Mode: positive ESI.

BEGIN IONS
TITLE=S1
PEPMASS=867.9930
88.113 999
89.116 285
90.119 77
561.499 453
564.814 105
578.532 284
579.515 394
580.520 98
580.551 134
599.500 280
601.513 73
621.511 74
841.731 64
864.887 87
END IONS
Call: Unassigned. It comes off at 10.0 min.

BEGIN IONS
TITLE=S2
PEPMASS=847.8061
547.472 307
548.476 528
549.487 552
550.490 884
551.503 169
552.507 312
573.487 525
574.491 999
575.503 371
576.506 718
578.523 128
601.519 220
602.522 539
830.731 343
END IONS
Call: Unknown. It comes off at 10.2 min.

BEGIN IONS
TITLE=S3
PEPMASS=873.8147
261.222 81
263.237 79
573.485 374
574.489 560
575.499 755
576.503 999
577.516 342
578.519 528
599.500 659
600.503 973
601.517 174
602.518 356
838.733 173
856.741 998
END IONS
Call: No confident match or formula. It comes off at 10.2 min.

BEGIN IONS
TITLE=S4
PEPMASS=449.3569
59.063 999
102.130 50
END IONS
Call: No annotation. It comes off at 13.4 min.

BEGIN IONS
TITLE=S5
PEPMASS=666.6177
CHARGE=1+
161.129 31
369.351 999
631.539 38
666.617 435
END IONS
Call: cholesteryl ester; CE 18:2; C45H76O2; [M+NH4]+. It comes off at 14.2 min.
Peak assignments: m/z 369.351 C27H45+; m/z 666.617 precursor

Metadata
Organism: Rattus norvegicus
Run details: material: plasma; method: RP LC-QTOF
Study: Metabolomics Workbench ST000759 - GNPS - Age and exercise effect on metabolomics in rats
